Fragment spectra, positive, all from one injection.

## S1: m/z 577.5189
79.0551 10 C6H7+
81.0706 72 C6H9+
83.0863 62 C6H11+
85.1018 44 C6H13+
93.0705 12 C7H9+
95.0861 100 C7H11+
97.1018 39 C7H13+
107.0860 13 C8H11+
109.1016 46 C8H13+
111.1172 11 C8H15+
121.1014 22 C9H13+
123.1170 19 C9H15+
135.1170 19 C10H15+
137.1324 5 C10H17+
149.1326 12 C11H17+
239.2367 14
265.2520 13
577.5196 97 precursor
Result: Ion formula C37H69O4+; adduct and structure open. Likely class: Glycerolipids. (p = 1.00). Retention time: 33.8 min.

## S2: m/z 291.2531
83.0861 5 C6H11+
85.1019 60 C6H13+
89.0603 100
99.1171 3
107.0706 5 C4H11O3+
133.0858 17
151.0964 27 C6H15O4+
Result: C16H35O4+; most likely C16H34O4 as [M+H]+. No structure assigned. Likely class: Organooxygen compounds. (p = 1.00). Retention time: 33.8 min.
Chance of each structure for C16H34O4 [M+H]+: 0.30 2-[2-(2-decoxyethoxy)ethoxy]ethanol, CCCCCCCCCCOCCOCCOCCO; 0.16 2-[2-[2-(8-methylnonoxy)ethoxy]ethoxy]ethanol, CC(C)CCCCCCCOCCOCCOCCO; 0.06 2-[2-[2-(7-methylnonoxy)ethoxy]ethoxy]ethanol, CCC(C)CCCCCCOCCOCCOCCO; 0.06 2-[2-[2-(3-methylnonoxy)ethoxy]ethoxy]ethanol, CCCCCCC(C)CCOCCOCCOCCO; 0.42 something else

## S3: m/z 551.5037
81.0706 56 C6H9+
83.0862 44 C6H11+
85.1019 66 C6H13+
95.0861 100 C7H11+
97.1017 27 C7H13+
109.1016 51 C8H13+
111.1172 5 C8H15+
123.1172 24 C9H15+
125.1326 4
137.1324 16 C10H17+
151.1487 3
221.2269 4
239.2372 31 C16H31O+
551.5031 96 precursor
Result: Ion formula C35H67O4+; adduct and structure open. Likely class: Glycerolipids. (p = 1.00). Retention time: 33.9 min.

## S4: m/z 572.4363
83.0862 4 C6H11+
85.1018 41 C6H13+
87.0446 4
89.0604 100 C4H9O2+
91.0548 13 C7H7+
92.1043 6
105.0697 3
106.9891 3
117.0912 6 C6H13O2+
133.0860 58 C6H13O3+
141.1641 4
177.1122 22 C8H17O4+
217.1778 3
219.0492 3
301.2127 5
383.3203 3
417.2535 3
555.4238 45
Result: C28H62NO10+; most likely C28H58O10 as [M+NH4]+. No structure assigned. Likely class: Organooxygen compounds. (p = 0.97). Retention time: 33.9 min.
Chance of each structure for C28H58O10 [M+NH4]+: 0.29 CCCCCCCCCCOCCOCCOCCOCCOCCOCCOCCOCCOCCO; 0.05 CC(C)CCCCCCCOCCOCCOCCOCCOCCOCCOCCOCCOCCO; 0.66 something else

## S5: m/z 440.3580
83.0862 8 C6H11+
85.1019 42 C6H13+
89.0603 100 C4H9O2+
99.1173 4
107.0708 4
117.0911 3
133.0860 65 C6H13O3+
141.1637 6 C10H21+
177.1121 18 C8H17O4+
195.1229 2
229.2155 4
283.1746 11
372.1665 5
423.3301 5
Result: C22H50NO7+; most likely C22H46O7 as [M+NH4]+. No structure assigned. Likely class: Organooxygen compounds. (p = 0.99). Retention time: 33.9 min.
Chance of each structure for C22H46O7 [M+NH4]+: 0.45 CCCCCCCCCCOCCOCCOCCOCCOCCOCCO; 0.06 CC(C)CCCCCCCOCCOCCOCCOCCOCCOCCO; 0.49 something else

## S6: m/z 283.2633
81.0706 71 C6H9+
83.0862 100 C6H11+
85.1018 57 C6H13+
93.0705 44 C7H9+
95.0861 74 C7H11+
97.0653 41 C6H9O+
97.1017 85 C7H13+
107.0859 55 C8H11+
109.1016 52 C8H13+
111.0808 34 C7H11O+
111.1172 35 C8H15+
121.1014 71 C9H13+
125.0962 36 C8H13O+
135.1168 88 C10H15+
139.1117 35 C9H15O+
149.1324 67 C11H17+
163.1480 45
247.2419 55
Result: Ion formula C18H35O2+; adduct and structure open. (p = 1.00). Retention time: 33.9 min.

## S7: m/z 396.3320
83.0865 7 C6H11+
85.1019 42 C6H13+
87.0445 3
89.0604 100 C4H9O2+
99.1173 3
107.0707 3
133.0860 66 C6H13O3+
141.1638 4 C10H21+
151.0965 5 C6H15O4+
177.1121 13 C8H17O4+
195.1225 4
239.1488 25
379.3038 10
Result: C20H46NO6+; most likely C20H42O6 as [M+NH4]+. No structure assigned. (p = 0.97). Retention time: 34.0 min.
Chance of each structure for C20H42O6 [M+NH4]+: 0.52 2-[2-[2-[2-(2-decoxyethoxy)ethoxy]ethoxy]ethoxy]ethanol, CCCCCCCCCCOCCOCCOCCOCCOCCO; 0.06 CCCCC(C)CCCCOCCOCCOCCOCCOCCO; 0.05 CCCCCCC(C)CCOCCOCCOCCOCCOCCO; 0.04 CC(C)CCCCCCCOCCOCCOCCOCCOCCO; 0.04 CCCCCC(C)CCCOCCOCCOCCOCCOCCO; 0.29 something else

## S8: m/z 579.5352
81.0706 54 C6H9+
83.0863 36 C6H11+
85.1019 66 C6H13+
95.0861 84 C7H11+
97.1018 32 C7H13+
109.1015 52 C8H13+
111.1172 15 C8H15+
123.1170 25 C9H15+
125.1330 3
137.1325 5 C10H17+
239.0004 27
239.2368 14
267.2685 10 C18H35O+
296.2951 5
306.9867 10
310.3098 11
399.4688 2
579.5353 100 precursor
Result: Ion formula C37H71O4+; adduct and structure open. Likely class: Glycerolipids. (p = 0.99). Retention time: 34.1 min.

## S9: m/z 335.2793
83.0863 5 C6H11+
85.1019 46 C6H13+
89.0603 100
99.1171 3
107.0706 7 C4H11O3+
133.0860 37
149.0235 16
151.0966 6 C6H15O4+
177.1126 5
195.1229 16 C8H19O5+
Result: C18H39O5+; most likely C18H38O5 as [M+H]+. No structure assigned. Likely class: Organooxygen compounds. (p = 0.98). Retention time: 34.1 min.
Chance of each structure for C18H38O5 [M+H]+: 0.30 2-[2-[2-(2-decoxyethoxy)ethoxy]ethoxy]ethanol, CCCCCCCCCCOCCOCCOCCOCCO; 0.07 2-[2-[2-[2-(3-methylnonoxy)ethoxy]ethoxy]ethoxy]ethanol, CCCCCCC(C)CCOCCOCCOCCOCCO; 0.06 2-[2-[2-[2-(8-methylnonoxy)ethoxy]ethoxy]ethoxy]ethanol, CC(C)CCCCCCCOCCOCCOCCOCCO; 0.03 2-[2-[2-[2-(7-methylnonoxy)ethoxy]ethoxy]ethoxy]ethanol, CCC(C)CCCCCCOCCOCCOCCOCCO; 0.54 something else

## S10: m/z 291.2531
83.0863 4
85.1019 60 C6H13+
89.0604 100
99.1176 4
107.0707 6 C4H11O3+
133.0860 17
151.0964 25 C6H15O4+
Result: C16H35O4+; most likely C16H34O4 as [M+H]+. No structure assigned. Likely class: Organooxygen compounds. (p = 1.00). Retention time: 34.2 min.
Chance of each structure for C16H34O4 [M+H]+: 0.30 2-[2-(2-decoxyethoxy)ethoxy]ethanol, CCCCCCCCCCOCCOCCOCCO; 0.16 2-[2-[2-(8-methylnonoxy)ethoxy]ethoxy]ethanol, CC(C)CCCCCCCOCCOCCOCCO; 0.06 2-[2-[2-(7-methylnonoxy)ethoxy]ethoxy]ethanol, CCC(C)CCCCCCOCCOCCOCCO; 0.06 2-[2-[2-(3-methylnonoxy)ethoxy]ethoxy]ethanol, CCCCCCC(C)CCOCCOCCOCCO; 0.42 something else

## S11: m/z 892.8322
81.0707 47 C6H9+
83.0863 40 C6H11+
85.1019 40 C6H13+
95.0861 71 C7H11+
97.1019 40 C7H13+
109.1017 45 C8H13+
111.1172 15 C8H15+
123.1172 26 C9H15+
307.3110 23
308.2921 43
309.2967 32
325.3209 18
551.5030 17
577.5203 48 C37H69O4+
579.5347 56
591.5330 71
593.5505 59
619.5655 100
Result: [M+NH4]+ of TG 53:1, C56H106O6 (rule-based lipid annotation). Retention time: 34.2 min.

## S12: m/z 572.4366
83.0083 2
83.0862 4
85.1019 34 C6H13+
87.0447 3
89.0604 100 C4H9O2+
91.0550 15 C7H7+
92.1057 3
117.0911 5 C6H13O2+
133.0858 61 C6H13O3+
141.1635 4
177.1124 18 C8H17O4+
185.1228 3
234.8327 3
301.2100 4
413.7354 3
454.9297 3
499.8332 4
555.4226 50
Result: C28H62NO10+; most likely C28H58O10 as [M+NH4]+. No structure assigned. (p = 0.97). Retention time: 34.2 min.
Chance of each structure for C28H58O10 [M+NH4]+: 0.30 CCCCCCCCCCOCCOCCOCCOCCOCCOCCOCCOCCOCCO; 0.05 CC(C)CCCCCCCOCCOCCOCCOCCOCCOCCOCCOCCOCCO; 0.65 something else

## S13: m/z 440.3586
83.0863 7 C6H11+
85.1019 43 C6H13+
87.0447 4 C4H7O2+
89.0603 100 C4H9O2+
99.1172 5 C7H15+
117.0913 4
133.0860 69 C6H13O3+
141.1635 4
168.9903 3
177.1122 20 C8H17O4+
195.1225 4
239.1480 4
283.1752 12
372.1692 6
423.3307 5
Result: C22H50NO7+; most likely C22H46O7 as [M+NH4]+. No structure assigned. Likely class: Organooxygen compounds. (p = 0.98). Retention time: 34.2 min.
Chance of each structure for C22H46O7 [M+NH4]+: 0.45 CCCCCCCCCCOCCOCCOCCOCCOCCOCCO; 0.06 CC(C)CCCCCCCOCCOCCOCCOCCOCCOCCO; 0.49 something else

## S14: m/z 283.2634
81.0706 76 C6H9+
83.0862 100 C6H11+
85.1019 53 C6H13+
93.0705 46 C7H9+
95.0861 77 C7H11+
97.0654 43 C6H9O+
97.1017 97 C7H13+
107.0859 49 C8H11+
109.1015 45 C8H13+
111.1172 40 C8H15+
121.1014 69 C9H13+
125.0963 35 C8H13O+
135.1169 78 C10H15+
139.1117 38 C9H15O+
149.1325 67 C11H17+
163.1481 45
177.1637 36
247.2420 58
Result: Ion formula C18H35O2+; adduct and structure open. (p = 1.00). Retention time: 34.2 min.

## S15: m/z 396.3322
83.0862 8 C6H11+
85.1019 43 C6H13+
89.0604 100 C4H9O2+
99.1172 3
133.0860 66 C6H13O3+
141.1635 4
151.0964 4 C6H15O4+
177.1121 13 C8H17O4+
195.1229 4 C8H19O5+
239.1488 23
379.3056 11
Result: C20H46NO6+; most likely C20H42O6 as [M+NH4]+. No structure assigned. (p = 0.97). Retention time: 34.3 min.
Chance of each structure for C20H42O6 [M+NH4]+: 0.52 2-[2-[2-[2-(2-decoxyethoxy)ethoxy]ethoxy]ethoxy]ethanol, CCCCCCCCCCOCCOCCOCCOCCOCCO; 0.06 CCCCC(C)CCCCOCCOCCOCCOCCOCCO; 0.05 CCCCCCC(C)CCOCCOCCOCCOCCOCCO; 0.04 CC(C)CCCCCCCOCCOCCOCCOCCOCCO; 0.04 CCCCCC(C)CCCOCCOCCOCCOCCOCCO; 0.29 something else

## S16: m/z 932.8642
81.0707 60 C6H9+
83.0863 50 C6H11+
85.1018 25 C6H13+
95.0861 75 C7H11+
97.1018 48 C7H13+
109.1015 33 C8H13+
111.1172 18 C8H15+
121.1014 25 C9H13+
123.1172 26 C9H15+
135.1169 15 C10H15+
549.4903 18 C35H65O4+
551.5020 21
577.5200 46 C37H69O4+
605.5506 44
631.5668 25 C41H75O4+
633.5816 100
659.5969 85
661.6096 23
Result: triacylglycerol; TG 56:2; C59H110O6; [M+NH4]+. Retention time: 34.4 min.

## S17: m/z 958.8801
81.0706 72 C6H9+
83.0863 56 C6H11+
85.1020 19 C6H13+
95.0861 100 C7H11+
97.1018 38 C7H13+
109.1014 57 C8H13+
121.1016 29 C9H13+
123.1171 29 C9H15+
135.1168 23 C10H15+
575.5048 34 C37H67O4+
577.5189 56
605.5484 24
631.5662 32
657.5781 20
659.5954 89
661.6140 30 C43H81O4+
685.6130 60
687.6260 27
Result: Level 3: TG 58:3 | C61H112O6 | [M+NH4]+. Sum composition; the individual chains are not resolved. Retention time: 34.4 min.

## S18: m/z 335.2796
83.0863 6 C6H11+
85.1019 52 C6H13+
89.0604 100
107.0707 7 C4H11O3+
133.0860 44
149.0233 16
151.0964 5 C6H15O4+
177.1114 6
195.1229 20 C8H19O5+
Result: C18H39O5+; most likely C18H38O5 as [M+H]+. No structure assigned. Likely class: Organooxygen compounds. (p = 0.98). Retention time: 34.4 min.
Chance of each structure for C18H38O5 [M+H]+: 0.30 2-[2-[2-(2-decoxyethoxy)ethoxy]ethoxy]ethanol, CCCCCCCCCCOCCOCCOCCOCCO; 0.07 2-[2-[2-[2-(3-methylnonoxy)ethoxy]ethoxy]ethoxy]ethanol, CCCCCCC(C)CCOCCOCCOCCOCCO; 0.06 2-[2-[2-[2-(8-methylnonoxy)ethoxy]ethoxy]ethoxy]ethanol, CC(C)CCCCCCCOCCOCCOCCOCCO; 0.03 2-[2-[2-[2-(7-methylnonoxy)ethoxy]ethoxy]ethoxy]ethanol, CCC(C)CCCCCCOCCOCCOCCOCCO; 0.54 something else

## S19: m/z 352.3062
80.9486 29
83.0861 7 C6H11+
85.1019 50 C6H13+
89.0604 100
90.9773 28
99.1173 3
107.0709 9 C4H11O3+
133.0861 54
141.1636 5 C10H21+
151.0964 9 C6H15O4+
158.9641 10
177.1119 13
195.1228 49 C8H19O5+
335.2792 18
Result: C18H42NO5+; most likely C18H38O5 as [M+NH4]+. No structure assigned. Likely class: Organooxygen compounds. (p = 0.97). Retention time: 34.4 min.
Chance of each structure for C18H38O5 [M+NH4]+: 0.20 2-[2-[2-(2-decoxyethoxy)ethoxy]ethoxy]ethanol, CCCCCCCCCCOCCOCCOCCOCCO; 0.05 2-[2-[2-[2-(8-methylnonoxy)ethoxy]ethoxy]ethoxy]ethanol, CC(C)CCCCCCCOCCOCCOCCOCCO; 0.75 something else

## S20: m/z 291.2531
83.0862 3
85.1019 60 C6H13+
89.0603 100
107.0709 6 C4H11O3+
133.0860 15
151.0966 23 C6H15O4+
Result: C16H35O4+; most likely C16H34O4 as [M+H]+. No structure assigned. Likely class: Organooxygen compounds. (p = 1.00). Retention time: 34.5 min.
Chance of each structure for C16H34O4 [M+H]+: 0.30 2-[2-(2-decoxyethoxy)ethoxy]ethanol, CCCCCCCCCCOCCOCCOCCO; 0.16 2-[2-[2-(8-methylnonoxy)ethoxy]ethoxy]ethanol, CC(C)CCCCCCCOCCOCCOCCO; 0.06 2-[2-[2-(7-methylnonoxy)ethoxy]ethoxy]ethanol, CCC(C)CCCCCCOCCOCCOCCO; 0.06 2-[2-[2-(3-methylnonoxy)ethoxy]ethoxy]ethanol, CCCCCCC(C)CCOCCOCCOCCO; 0.42 something else

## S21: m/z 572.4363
83.0862 5 C6H11+
85.1018 35 C6H13+
87.0444 4
89.0604 100 C4H9O2+
91.0547 18 C7H7+
117.0913 3
133.0859 63 C6H13O3+
141.1640 5 C10H21+
141.9962 2
177.1124 17 C8H17O4+
301.2106 12
555.4241 44
Result: C28H62NO10+; most likely C28H58O10 as [M+NH4]+. No structure assigned. Likely class: Organooxygen compounds. (p = 0.97). Retention time: 34.5 min.
Chance of each structure for C28H58O10 [M+NH4]+: 0.30 CCCCCCCCCCOCCOCCOCCOCCOCCOCCOCCOCCOCCO; 0.05 CC(C)CCCCCCCOCCOCCOCCOCCOCCOCCOCCOCCOCCO; 0.65 something else

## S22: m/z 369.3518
81.0706 43 C6H9+
83.0862 20 C6H11+
95.0861 45 C7H11+
107.0860 20 C8H11+
109.1015 36 C8H13+
121.1014 19 C9H13+
123.1170 19 C9H15+
133.1013 17 C10H13+
135.1168 38 C10H15+
147.1167 56 C11H15+
149.1325 29 C11H17+
161.1324 63 C12H17+
175.1480 29 C13H19+
189.1637 19 C14H21+
203.1793 16
215.1792 20
243.2109 17 C18H27+
369.3513 100 precursor
Result: Ion formula C27H45+; adduct and structure open. Likely class: Steroids and steroid derivatives. (p = 1.00). Retention time: 34.5 min.
Chance of each structure: 0.18 Cholestan-3-One, CC(C)CCCC(C)C1CCC2C3CCC4CC(=O)CCC4(C)C3CCC12C as [M+H-H2O]+; 0.07 5-beta-cholestan-3-beta,6-beta-diol, CC(C)CCCC(C)C1CCC2C3CC(O)C4CC(O)CCC4(C)C3CCC12C as [M+H-2H2O]+; 0.06 5beta-cholestane-3alpha,7alpha-diol, CC(C)CCCC(C)C1CCC2C3C(O)CC4CC(O)CCC4(C)C3CCC12C as [M+H-2H2O]+; 0.06 5alpha-Hydroxycholesterol, CC(C)CCCC(C)C1CCC2C3CCC4(O)CC(O)CCC4(C)C3CCC12C as [M+H-2H2O]+; 0.05 CC(C)CCCC(C)C1CCC2C3CCC4CC(O)CC(O)C4(C)C3CCC12C as [M+H-2H2O]+; 0.58 something else

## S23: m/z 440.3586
83.0862 8 C6H11+
85.1019 38 C6H13+
89.0604 100 C4H9O2+
99.1173 4 C7H15+
100.1125 3
107.0707 4
133.0860 63 C6H13O3+
141.1638 5 C10H21+
177.1121 17 C8H17O4+
185.1894 3
195.1226 3
283.1749 12
372.1655 5
423.3314 6
Result: C22H50NO7+; most likely C22H46O7 as [M+NH4]+. No structure assigned. Likely class: Organooxygen compounds. (p = 0.99). Retention time: 34.5 min.
Chance of each structure for C22H46O7 [M+NH4]+: 0.45 CCCCCCCCCCOCCOCCOCCOCCOCCOCCO; 0.06 CC(C)CCCCCCCOCCOCCOCCOCCOCCOCCO; 0.49 something else

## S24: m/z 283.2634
81.0706 74 C6H9+
83.0862 100 C6H11+
85.1019 50 C6H13+
93.0704 39 C7H9+
95.0861 80 C7H11+
97.0654 42 C6H9O+
97.1017 88 C7H13+
107.0859 46 C8H11+
109.1016 49 C8H13+
111.0808 32 C7H11O+
111.1172 34 C8H15+
121.1014 66 C9H13+
125.0963 36 C8H13O+
135.1169 78 C10H15+
139.1116 33 C9H15O+
149.1325 62 C11H17+
163.1480 49
247.2418 57
Result: Ion formula C18H35O2+; adduct and structure open. (p = 1.00). Retention time: 34.5 min.

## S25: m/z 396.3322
83.0862 9 C6H11+
85.1019 41 C6H13+
89.0604 100 C4H9O2+
99.1173 4
107.0708 4 C4H11O3+
133.0860 58 C6H13O3+
141.1637 4
151.0968 5 C6H15O4+
177.1123 11 C8H17O4+
195.1232 3
239.1487 25
379.3060 11 C20H43O6+ (NH3 lost)
Result: C20H46NO6+; most likely C20H42O6 as [M+NH4]+. No structure assigned. Likely class: Organooxygen compounds. (p = 0.97). Retention time: 34.6 min.
Chance of each structure for C20H42O6 [M+NH4]+: 0.52 2-[2-[2-[2-(2-decoxyethoxy)ethoxy]ethoxy]ethoxy]ethanol, CCCCCCCCCCOCCOCCOCCOCCOCCO; 0.06 CCCCC(C)CCCCOCCOCCOCCOCCOCCO; 0.05 CCCCCCC(C)CCOCCOCCOCCOCCOCCO; 0.04 CC(C)CCCCCCCOCCOCCOCCOCCOCCO; 0.04 CCCCCC(C)CCCOCCOCCOCCOCCOCCO; 0.29 something else

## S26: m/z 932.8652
81.0706 79 C6H9+
83.0862 50 C6H11+
85.1019 33 C6H13+
95.0862 100 C7H11+
97.1018 38 C7H13+
109.1017 60 C8H13+
111.1175 21 C8H15+
121.1013 34 C9H13+
123.1171 24 C9H15+
135.1169 26 C10H15+
239.2369 20
579.5362 37 C37H71O4+
603.5328 31
605.5517 24 C39H73O4+
631.5668 70 C41H75O4+
633.5798 78
659.5963 98
661.6158 36 C43H81O4+
Result: [M+NH4]+ of TG 56:2, C59H110O6 (rule-based lipid annotation). Sum composition; the individual chains are not resolved. Retention time: 34.7 min.

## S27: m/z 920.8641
81.0707 25 C6H9+
83.0861 21 C6H11+
85.1020 18 C6H13+
95.0861 34 C7H11+
97.1018 15 C7H13+
109.1013 15 C8H13+
111.1173 15 C8H15+
123.1173 8 C9H15+
226.9520 5
239.2374 14 C16H31O+
283.2624 4
311.2945 5
381.3838 6
523.4748 6 C33H63O4+
551.5016 57
621.5685 5
647.5970 100
675.6272 4
Result: Lipid: TG 55:1 (C58H110O6, [M+NH4]+). Retention time: 34.7 min.

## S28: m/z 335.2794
83.0860 7 C6H11+
85.1019 47 C6H13+
89.0604 100
99.1175 4
107.0706 9 C4H11O3+
133.0860 42
149.0234 17
151.0965 9 C6H15O4+
177.1125 6
195.1227 21 C8H19O5+
Result: Ion formula C18H39O5+; adduct and structure open. Likely class: Organooxygen compounds. (p = 1.00). Retention time: 34.7 min.

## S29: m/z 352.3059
80.9486 26
83.0867 5 C6H11+
85.1019 44 C6H13+
89.0604 100
90.9773 33
92.1047 2
99.1177 5 C7H15+
107.0705 10 C4H11O3+
133.0860 55
141.1642 6 C10H21+
151.0973 6 C6H15O4+
158.9638 10
177.1122 10
195.1227 49 C8H19O5+
216.9231 3
335.2803 15 C18H39O5+ (NH3 lost)
Result: C18H42NO5+; most likely C18H38O5 as [M+NH4]+. No structure assigned. Likely class: Organooxygen compounds. (p = 0.96). Retention time: 34.8 min.
Chance of each structure for C18H38O5 [M+NH4]+: 0.20 2-[2-[2-(2-decoxyethoxy)ethoxy]ethoxy]ethanol, CCCCCCCCCCOCCOCCOCCOCCO; 0.05 2-[2-[2-[2-(8-methylnonoxy)ethoxy]ethoxy]ethoxy]ethanol, CC(C)CCCCCCCOCCOCCOCCOCCO; 0.75 something else

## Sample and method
Source: Homo sapiens
Acquired on: Exactive (Thermo Scientific)
Material: hepatoma cells
Strain: HepG2
Treatment: palmitate
Extract: chloroform/methanol
Data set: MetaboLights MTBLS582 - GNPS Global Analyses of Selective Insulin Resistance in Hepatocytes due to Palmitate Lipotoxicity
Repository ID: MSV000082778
